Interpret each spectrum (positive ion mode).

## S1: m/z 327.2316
{81.0700, 11} "C6H9+"; {91.0541, 9} "C7H7+"; {95.0157, 10}; {95.0857, 6} "C7H11+"; {105.0701, 10} "C8H9+"; {107.0851, 11} "C8H11+"; {117.0697, 8} "C9H9+"; {119.0852, 10} "C9H11+";
{121.1014, 6} "C9H13+"; {129.0698, 8} "C10H9+"; {145.1010, 11} "C11H13+"; {147.1163, 7} "C11H15+"; {157.1010, 10} "C12H13+"; {159.1170, 8} "C12H15+"; {161.1315, 9} "C12H17+"; {173.1318, 8} "C13H17+";
{193.8887, 7}; {267.2098, 12} "C20H27+ loss of C2H4O2"; {327.2301, 100} "C22H31O2+ (precursor)"
Result: Ion formula C22H31O2+; adduct and structure open. It comes off at 391 s.
Chance of each structure for C22H30O2 [M+H]+: C#CC1(OC(C)=O)CCC2C3CCC4=CCCCC4C3CCC21C: 10%; CC(=O)OC1CCC2(C)C(=CCC3C2CCC24CC=C2CCC34)C1: 4%; other: 86%

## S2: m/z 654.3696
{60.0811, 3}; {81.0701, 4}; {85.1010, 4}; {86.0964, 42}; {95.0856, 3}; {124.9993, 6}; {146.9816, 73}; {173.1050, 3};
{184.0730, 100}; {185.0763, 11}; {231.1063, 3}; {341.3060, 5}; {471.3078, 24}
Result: Not annotated. It comes off at 410 s.

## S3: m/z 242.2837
{54.9719, 3}; {57.0703, 58} "C4H9+"; {71.0858, 40} "C5H11+"; {81.0699, 6}; {85.1014, 8} "C6H13+"; {95.8876, 4}; {242.2838, 100} "C16H36N+ (precursor)"
Result: Ion formula C16H36N+; adduct and structure open. Likely class: Organonitrogen compounds. It comes off at 394 s.

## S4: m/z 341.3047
{55.0546, 6} "C4H7+"; {56.0144, 4}; {57.0340, 11} "C3H5O+"; {57.0703, 54} "C4H9+"; {67.0546, 10} "C5H7+"; {69.0702, 8} "C5H9+"; {71.0858, 35} "C5H11+"; {80.9480, 13};
{81.0699, 23} "C6H9+"; {83.0854, 10} "C6H11+"; {85.1013, 25} "C6H13+"; {95.0855, 23} "C7H11+"; {97.1012, 8} "C7H13+"; {109.1013, 6} "C8H13+"; {116.0106, 5}; {124.0753, 7};
{125.9372, 7}; {336.3282, 7}; {341.3044, 100} "C21H41O3+ (precursor)"
Result: Ion formula C21H41O3+; adduct and structure open. Likely class: Glycerolipids. It comes off at 392 s.

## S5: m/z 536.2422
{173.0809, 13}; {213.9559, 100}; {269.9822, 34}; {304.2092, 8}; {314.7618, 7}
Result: No annotation. It comes off at 409 s.

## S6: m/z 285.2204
{129.0696, 31} "C10H9+"; {131.0853, 13} "C10H11+"; {141.0695, 6} "C11H9+"; {145.1012, 14} "C11H13+"; {157.1010, 16} "C12H13+"; {159.0803, 5} "C11H11O+"; {169.1006, 5} "C13H13+"; {171.1166, 11} "C13H15+";
{173.0958, 5} "C12H13O+"; {173.1323, 3} "C13H17+"; {183.1166, 14} "C14H15+"; {185.1320, 4} "C14H17+"; {187.1116, 4} "C13H15O+ loss of C7H14"; {187.1478, 4} "C14H19+ loss of C6H10O"; {197.1319, 7} "C15H17+ loss of C5H12O"; {201.1268, 12} "C14H17O+ loss of C6H12";
{201.1635, 6} "C15H21+ loss of C5H8O"; {211.1480, 6} "C16H19+ loss of C4H10O"; {215.1429, 4} "C15H19O+ loss of C5H10"; {241.1951, 11} "C18H25+ loss of C2H4O"; {267.2098, 20} "C20H27+ loss of H2O"; {285.2205, 100} "C20H29O+ (precursor)"
Result: Ion formula C20H29O+; adduct and structure open. It comes off at 395 s.

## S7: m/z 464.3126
{55.0548, 2}; {57.0703, 3}; {67.0546, 3}; {69.0702, 3}; {81.0700, 5} "C6H9+"; {83.0853, 3}; {84.0808, 11} "C5H10N+"; {95.0854, 9} "C7H11+";
{98.9839, 4} "H4O4P+"; {109.1011, 3}; {155.0103, 3}; {173.0213, 3}; {184.0732, 2}; {292.2665, 4}; {292.2991, 100} "C20H38N+"; {293.3029, 5};
{310.3095, 59} "C20H40NO+"; {311.3128, 4}; {352.0028, 3}; {390.2765, 9} "C20H41NO4P+ loss of C3H6O2"; {446.3031, 23} "C23H45NO5P+ loss of H2O"; {464.3128, 39} "C23H47NO6P+ (precursor)"
Result: Likely formula C23H46NO6P ([M+H]+, ion C23H47NO6P+). Likely class: Glycerophospholipids. It comes off at 392 s.
Chance of each structure for C23H46NO6P [M+H]+: CCCCCC=CCC=CCCCCCCCCNCCOP(=O)(O)OCC(O)CO (in silico): 13%; other: 87%

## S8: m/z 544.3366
{50.9043, 3}; {86.0966, 26} "C5H12N+"; {87.1220, 4}; {104.1068, 100} "C5H14NO+"; {110.1484, 3}; {146.9818, 25} "C2H5NaO4P+"; {339.2879, 4}; {478.1127, 3};
{485.2629, 41} "C23H43NaO7P+ loss of C3H9N"
Result: [M+Na]+ of LPC 18:1, C26H52NO7P; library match, given at the level the spectrum supports. The chain is known only by its carbons and double bonds. Class: lysophosphatidylcholine. It comes off at 387 s.

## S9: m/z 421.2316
{141.0883, 3} "C6H14NaO2+"; {146.9816, 43} "C2H5NaO4P+"; {203.0439, 7} "C6H13NaO4P+"; {221.0545, 11} "C6H15NaO5P+"; {321.1430, 30} "C12H27NaO6P+"; {322.1467, 2}; {421.2321, 100} "C18H39NaO7P+ (precursor)"
Result: Likely formula C18H39O7P ([M+Na]+, ion C18H39NaO7P+). It comes off at 393 s.
Chance of each structure for C18H39O7P [M+Na]+: Tri(butoxyethyl)phosphate, CCCCOCCOP(=O)(OCCOCCCC)OCCOCCCC: 17%; other: 83%

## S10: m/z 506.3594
{57.0703, 4}; {71.0732, 3}; {71.0858, 4} "C5H11+"; {81.0700, 2}; {85.1011, 4}; {86.0964, 100} "C5H12N+"; {87.0997, 2}; {95.0853, 2};
{97.1008, 2}; {124.9999, 23} "C2H6O4P+"; {163.0153, 28} "C5H8O4P+"; {181.0255, 7} "C5H10O5P+"; {184.0730, 9} "C5H15NO4P+"; {311.2934, 2}; {447.2862, 11} "C23H44O6P+ loss of C3H9N"; {506.3598, 93} "C26H53NO6P+ (precursor)"
Result: Ion formula C26H53NO6P+; adduct and structure open. Likely class: Glycerophospholipids. It comes off at 412 s.

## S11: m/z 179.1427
{55.0547, 18} "C4H7+"; {56.9652, 22}; {67.0545, 42} "C5H7+"; {79.0544, 32} "C6H7+"; {81.0699, 66} "C6H9+ loss of C6H10O"; {83.0492, 17} "C5H7O+ loss of C7H12"; {91.0541, 36} "C7H7+ loss of C5H12O"; {93.0695, 21} "C7H9+ loss of C5H10O";
{95.0854, 49} "C7H11+ loss of C5H8O"; {97.0647, 18} "C6H9O+ loss of C6H10"; {97.9913, 18}; {105.0696, 15} "C8H9+ loss of C4H10O"; {109.0648, 21} "C7H9O+ loss of C5H10"; {113.9637, 14}; {116.0018, 14}; {119.0488, 14};
{119.0858, 25} "C9H11+ loss of C3H8O"; {133.1009, 18} "C10H13+ loss of C2H6O"; {155.9743, 28}; {156.9690, 35}; {161.1323, 21} "C12H17+ loss of H2O"; {179.1426, 100} "C12H19O+ (precursor)"
Result: Ion formula C12H19O+; adduct and structure open. It comes off at 390 s.

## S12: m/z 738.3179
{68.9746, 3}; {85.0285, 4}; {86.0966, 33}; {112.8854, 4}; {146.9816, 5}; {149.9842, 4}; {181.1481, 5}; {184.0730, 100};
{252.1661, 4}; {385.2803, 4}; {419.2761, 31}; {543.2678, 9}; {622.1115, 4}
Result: Unknown. It comes off at 388 s.

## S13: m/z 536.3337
{57.0339, 4}; {71.0494, 31} "C4H7O+"; {99.0440, 36} "C5H7O2+"; {104.1068, 3}; {129.0545, 9} "C6H9O3+"; {173.0807, 100} "C8H13O4+"; {174.0836, 4}; {184.0725, 4};
{266.2838, 14} "C18H36N+"; {364.2605, 20} "C18H39NO4P+"
Result: Ion formula C26H51NO8P+; adduct and structure open. Likely class: Glycerophospholipids. It comes off at 405 s.

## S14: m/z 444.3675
{60.0811, 11} "C3H10N+"; {85.0284, 100} "C4H5O2+"; {86.0962, 2}; {144.1016, 2}; {145.0494, 7} "C6H9O4+"; {444.3680, 46} "C25H50NO5+ (precursor)"
Result: [M+H]+ of CAR 18:0;O, C25H49NO5 (rule-based lipid annotation). It comes off at 400 s.

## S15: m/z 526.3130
{57.0339, 4}; {57.0702, 21} "C4H9+"; {69.0702, 4}; {71.0858, 15} "C5H11+"; {81.0699, 8} "C6H9+"; {83.0855, 6} "C6H11+"; {85.1013, 12} "C6H13+"; {88.0394, 3};
{95.0854, 8} "C7H11+"; {97.1012, 7} "C7H13+"; {109.1009, 8} "C8H13+"; {111.1166, 2}; {184.0729, 2}; {285.2781, 3}; {341.3046, 100} "C21H41O3+"; {342.3083, 13};
{451.9807, 2}
Result: Ion formula C24H49NO9P+; adduct and structure open. It comes off at 396 s.

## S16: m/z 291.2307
{69.0702, 12} "C5H9+"; {81.0700, 16} "C6H9+"; {85.0646, 8} "C5H9O+"; {91.0538, 9} "C7H7+"; {93.0699, 72} "C7H9+"; {95.0852, 15} "C7H11+"; {107.0853, 16} "C8H11+"; {109.1006, 9} "C8H13+";
{121.1010, 44} "C9H13+"; {133.1013, 11} "C10H13+"; {135.1167, 54} "C10H15+"; {145.1862, 8}; {147.1173, 11} "C11H15+"; {149.1326, 16} "C11H17+"; {161.1317, 17} "C12H17+"; {171.1174, 12};
{175.1479, 10} "C13H19+"; {207.1381, 9} "C13H19O2+ loss of C6H12"; {217.1952, 17} "C16H25+ loss of C3H6O2"; {241.1954, 9} "C18H25+ loss of CH6O2"; {259.2053, 16} "C18H27O+ loss of CH4O"; {291.2312, 100} "C19H31O2+ (precursor)"
Result: Ion formula C19H31O2+; adduct and structure open. It comes off at 391 s.

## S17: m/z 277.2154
{67.0545, 18} "C5H7+"; {69.0700, 8} "C5H9+"; {71.0857, 11} "C5H11+"; {79.0543, 19} "C6H7+"; {81.0700, 35} "C6H9+"; {83.0855, 8} "C6H11+"; {91.0541, 7} "C7H7+"; {93.0698, 47} "C7H9+";
{95.0855, 20} "C7H11+"; {99.0803, 8} "C6H11O+"; {105.0696, 11} "C8H9+"; {107.0855, 47} "C8H11+"; {119.0853, 7} "C9H11+"; {121.1010, 38} "C9H13+"; {133.1005, 9} "C10H13+"; {135.1167, 56} "C10H15+";
{147.1169, 9} "C11H15+"; {149.1322, 24} "C11H17+"; {161.1324, 10} "C12H17+"; {171.1169, 4}; {179.1427, 11} "C12H19O+ loss of C6H10O"; {277.2155, 100} "C18H29O2+ (precursor)"
Result: Ion formula C18H29O2+; adduct and structure open. It comes off at 389 s.

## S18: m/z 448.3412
{55.0547, 3} "C4H7+"; {60.0811, 18} "C3H10N+"; {67.0545, 10} "C5H7+"; {69.0703, 5} "C5H9+"; {79.0544, 5} "C6H7+"; {81.0700, 14} "C6H9+"; {83.0854, 2} "C6H11+"; {85.0285, 100} "C4H5O2+";
{93.0698, 11} "C7H9+"; {95.0855, 12} "C7H11+"; {107.0858, 4} "C8H11+"; {109.1009, 8} "C8H13+"; {121.1015, 7} "C9H13+"; {133.1011, 9} "C10H13+"; {135.1165, 2} "C10H15+"; {144.1017, 9} "C7H14NO2+";
{147.1171, 3} "C11H15+"; {184.0721, 3}; {402.9534, 2}; {436.7869, 2}; {448.3420, 66} "C27H46NO4+ (precursor)"
Result: Lipid CAR 20:4 (C27H45NO4, [M+H]+), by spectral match. The chain is known only by its carbons and double bonds. It comes off at 391 s.

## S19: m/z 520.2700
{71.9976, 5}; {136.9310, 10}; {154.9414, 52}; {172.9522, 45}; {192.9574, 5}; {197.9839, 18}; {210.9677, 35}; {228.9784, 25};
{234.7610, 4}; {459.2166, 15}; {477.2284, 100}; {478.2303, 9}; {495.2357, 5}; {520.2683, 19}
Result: Unknown. It comes off at 408 s.

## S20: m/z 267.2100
{57.0704, 9} "C4H9+"; {67.0546, 4} "C5H7+"; {71.0859, 5} "C5H11+"; {74.8854, 3}; {81.0699, 4} "C6H9+"; {85.1014, 3} "C6H13+"; {95.0860, 5} "C7H11+"; {119.0859, 4} "C9H11+";
{129.0698, 6} "C10H9+"; {131.0851, 3} "C10H11+"; {141.0695, 17} "C11H9+"; {143.0857, 4} "C11H11+"; {155.0850, 16} "C12H11+"; {169.1017, 5} "C13H13+ loss of C7H14"; {183.1164, 33} "C14H15+ loss of C6H12"; {185.1324, 5} "C14H17+ loss of C6H10";
{197.1319, 19} "C15H17+ loss of C5H10"; {211.1480, 7} "C16H19+ loss of C4H8"; {225.1633, 5} "C17H21+ loss of C3H6"; {267.2105, 100} "C20H27+ (precursor)"
Result: Ion formula C20H27+; adduct and structure open. It comes off at 395 s.

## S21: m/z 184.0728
{60.0811, 11} "C3H10N+"; {71.0732, 2}; {84.9597, 3}; {86.0964, 53} "C5H12N+ loss of H3PO4"; {98.9839, 1}; {118.9672, 1}; {124.9997, 34} "C2H6O4P+ loss of C3H9N"; {184.0731, 100} "C5H15NO4P+ (precursor)"
Result: Ion formula C5H15NO4P+; adduct and structure open. It comes off at 404 s.

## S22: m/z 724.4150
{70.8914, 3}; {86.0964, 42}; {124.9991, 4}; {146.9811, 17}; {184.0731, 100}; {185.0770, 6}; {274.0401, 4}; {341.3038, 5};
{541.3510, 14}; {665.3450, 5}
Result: No confident match or formula. It comes off at 408 s.

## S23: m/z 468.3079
{57.0703, 10} "C4H9+"; {62.0604, 29} "C2H8NO+"; {69.0703, 3}; {71.0857, 10} "C5H11+"; {81.0699, 3}; {85.1012, 4}; {86.0966, 2}; {97.1012, 2};
{109.1007, 3}; {123.1159, 3}; {155.0102, 4} "C3H8O5P+"; {184.0735, 4}; {192.0830, 2}; {296.2936, 13} "C19H38NO+"; {327.2882, 100} "C20H39O3+"; {328.2922, 12}
Result: Fragments are those of a lysophosphatidylethanolamine. Mass fits LPE 17:0, C22H46NO7P, as [M+H]+. It comes off at 389 s.

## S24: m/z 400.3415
{57.0703, 2}; {60.0812, 13} "C3H10N+"; {85.0285, 100} "C4H5O2+"; {144.1018, 3}; {341.2688, 5} "C20H37O4+ loss of C3H9N"; {400.3419, 42} "C23H46NO4+ (precursor)"
Result: Ion formula C23H46NO4+; adduct and structure open. Likely class: Fatty Acyls. It comes off at 407 s.

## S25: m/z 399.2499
{55.0547, 39} "C4H7+"; {57.0703, 96} "C4H9+ from *CCCC"; {59.0496, 10} "C3H7O+"; {83.0856, 39} "C6H11+"; {98.9840, 22} "H4O4P+"; {101.0960, 55} "C6H13O+ from *CCOCCCC"; {124.9994, 8} "C2H6O4P+"; {143.0102, 18} "C2H8O5P+";
{199.0727, 100} "C6H16O5P+"; {200.0762, 3}; {299.1610, 33} "C12H28O6P+ from *OP(=O)(OCCOCCCC)OCCOCCCC"; {399.2498, 5} "C18H40O7P+ (precursor)"
Result: Best structure, with high confidence: Tri(butoxyethyl)phosphate, CCCCOCCOP(=O)(OCCOCCCC)OCCOCCCC (C18H39O7P, [M+H]+). Likely class: Organic phosphoric acids and derivatives. It comes off at 393 s.
Chance of each structure for C18H39O7P [M+H]+: Tri(butoxyethyl)phosphate, CCCCOCCOP(=O)(OCCOCCCC)OCCOCCCC: 97%; other: 3%

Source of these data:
Species: Mus musculus
Instrument: Q Exactive
Preparation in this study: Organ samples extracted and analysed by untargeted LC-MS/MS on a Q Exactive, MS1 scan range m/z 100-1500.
Material: heart
Sex: female
Title: ABX 3D Mouse Plates 22-28
